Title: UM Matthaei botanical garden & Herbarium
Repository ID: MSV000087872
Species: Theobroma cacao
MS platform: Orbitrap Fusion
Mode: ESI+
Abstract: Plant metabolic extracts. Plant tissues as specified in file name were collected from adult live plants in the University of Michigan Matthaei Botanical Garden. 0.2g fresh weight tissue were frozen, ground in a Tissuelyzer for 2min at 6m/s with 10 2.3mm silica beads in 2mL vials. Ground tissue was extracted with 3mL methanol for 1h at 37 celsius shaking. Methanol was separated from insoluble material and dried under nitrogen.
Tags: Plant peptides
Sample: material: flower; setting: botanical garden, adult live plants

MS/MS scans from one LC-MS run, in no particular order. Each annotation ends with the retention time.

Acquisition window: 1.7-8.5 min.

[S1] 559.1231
# Top (>50%)
409.090 [C22H17O8+]; 287.055 [C15H11O6+]; 275.055 [C14H11O6+]; 163.039 [C9H7O3+]; 123.044 [C7H7O2+]
# High (20-50%)
437.085; 419.075 [C23H15O8+]; 397.092 [C21H17O8+]; 271.061 [C15H11O5+]
# Mid (5-20%)
299.056 [C16H11O6+]
[S2] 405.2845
# Top (>50%)
123.117 [C9H15+]; 111.117 [C8H15+]; 109.101 [C8H13+]; 97.101 [C7H13+]; 95.086 [C7H11+]; 81.070 [C6H9+]
# High (20-50%)
207.210 [C15H27+]; 137.132 [C10H17+]; 83.086 [C6H11+]; 69.070 [C5H9+]
[S3] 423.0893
# Top (>50%)
423.089 [precursor]; 379.099 [C16H20NaO9+ (loss of CO2)]
# Mid (5-20%)
337.777; 337.090 [C14H18NaO8+ (loss of C3H2O3)]; 271.041 [C9H12NaO8+]; 227.052 [C8H12NaO6+]; 175.036 [C8H8NaO3+]
# Low (<5%)
270.157; 150.026; 148.085
[S4] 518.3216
# Top (>50%)
459.248 [C21H41NaO7P+ (loss of C3H9N)]; 104.107 [C5H14NO+]
# High (20-50%)
518.320 [precursor]
# Mid (5-20%)
337.845; 313.272; 146.981 [C2H5NaO4P+]; 86.097 [C5H12N+]
# Low (<5%)
507.501; 462.858; 337.096
[S5] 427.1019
# Top (>50%)
287.055 [C15H11O6+]; 275.055 [C14H11O6+]; 139.039 [C7H7O3+]
# High (20-50%)
409.091 [C22H17O8+ (loss of H2O)]; 283.060 [C16H11O5+]; 257.044 [C14H9O5+]; 233.044 [C12H9O5+]; 123.044 [C7H7O2+]
# Mid (5-20%)
301.070 [C16H13O6+]; 247.060 [C13H11O5+]
[S6] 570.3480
# Top (>50%)
211.205 [C14H27O+]; 193.195 [C14H25+]; 123.117 [C9H15+]
# High (20-50%)
229.216 [C14H29O2+]; 137.132 [C10H17+]; 111.117 [C8H15+]; 109.101 [C8H13+]; 97.101 [C7H13+]; 95.086 [C7H11+]; 81.070 [C6H9+]
[S7] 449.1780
# Top (>50%)
449.178 [precursor]; 287.125 [C15H20NaO4+]
# Mid (5-20%)
287.056
# Low (<5%)
423.348; 368.962; 185.042
[S8] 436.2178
# Top (>50%)
153.127 [C10H17O+]
# High (20-50%)
145.049 [C6H9O4+]; 135.117 [C10H15+]; 127.039 [C6H7O3+]; 105.019 [C3H5O4+]; 85.029 [C4H5O2+]
# Mid (5-20%)
261.148 [C16H21O3+]; 231.050 [C9H11O7+]; 119.085 [C9H11+]; 97.029 [C5H5O2+]
[S9] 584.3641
# Top (>50%)
243.231 [C15H31O2+]; 225.221 [C15H29O+]; 207.210 [C15H27+]; 137.132 [C10H17+]; 125.132 [C9H17+]; 123.117 [C9H15+]; 111.117 [C8H15+]; 109.101 [C8H13+]; 97.101 [C7H13+]; 95.086 [C7H11+]
[S10] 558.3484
# Top (>50%)
199.205 [C13H27O+]; 111.117 [C8H15+]
# High (20-50%)
217.216 [C13H29O2+]; 125.133 [C9H17+]; 97.102 [C7H13+]
# Mid (5-20%)
145.049 [C6H9O4+]; 85.029 [C4H5O2+]; 83.086 [C6H11+]; 69.071 [C5H9+]; 57.071 [C4H9+]
[S11] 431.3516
# Top (>50%)
167.070 [C9H11O3+]
# High (20-50%)
431.349 [precursor]
# Mid (5-20%)
221.117 [C13H17O3+]; 207.101 [C12H15O3+]; 193.086 [C11H13O3+]; 165.091 [C10H13O2+]; 151.075 [C9H11O2+]; 85.102 [C6H13+]; 71.086 [C5H11+]; 57.071 [C4H9+]

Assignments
S1 (559.1231): Ion formula C30H23O11+; adduct and structure open. RT = 4.1 min.
Structure candidates for C30H22O11 [M+H]+, most likely first: OC1=Cc2c(O)cc3c(c2OC1c1ccc(O)c(O)c1)C1(CO3)c2c(O)cc(O)cc2OC1c1ccc(O)c(O)c1: 8% | O=C1Cc2c(O)cc3c(c2OC1c1ccc(O)c(O)c1)C1c2c(O)cc(O)cc2OC(c2ccc(O)cc2)(O3)C1O (in silico): 4% | none of these: 88%
S2 (405.2845): Best ion formula, uncertain: C21H41O7+. Confidence 0.57. RT = 5.4 min
S3 (423.0893): Ion C17H20NaO11+, likely [M+Na]+ of C17H20O11; structure open. Likely class: Organooxygen compounds. RT = 4.7 min.
Structure candidates for C17H20O11 [M+Na]+, most likely first: COC(=O)c1ccccc1OC1OC(COC(=O)CC(=O)O)C(O)C(O)C1O (in silico): 21% | none of these: 79%
S4 (518.3216): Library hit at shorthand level: LPC 16:0 | C24H50NO7P | [M+Na]+. Branching and the place of the chain on the backbone are not determined. Belongs to lysophosphatidylcholine. RT = 7.0 min
S5 (427.1019): Ion C22H19O9+, likely [M+H]+ of C22H18O9; structure open. RT = 3.9 min
S6 (570.3480): Ion C26H52NO12+, likely [M+NH4]+ of C26H48O12; structure open. Confidence 0.99. RT = 5.1 min
S7 (449.1780): Ion C21H30NaO9+, likely [M+Na]+ of C21H30O9; structure open. RT = 4.6 min
S8 (436.2178): Ion C19H34NO10+, likely [M+NH4]+ of C19H30O10; structure open. RT = 5.0 min
S9 (584.3641): Ion C27H54NO12+, likely [M+NH4]+ of C27H50O12; structure open. Confidence 0.98. RT = 5.4 min
S10 (558.3484): Ion C25H52NO12+, likely [M+NH4]+ of C25H48O12; structure open. Likely class: Fatty Acyls. RT = 5.0 min.
Structure candidates for C25H48O12 [M+NH4]+, most likely first: CCCCCCCCCCC(COC1OC(CO)C(O)C(O)C1O)COC1OC(CO)C(O)C(O)C1O: 11% | none of these: 89%
S11 (431.3516): Ion formula C28H47O3+; adduct and structure open. Likely class: Prenol lipids. Confidence 0.99. RT = 8.0 min
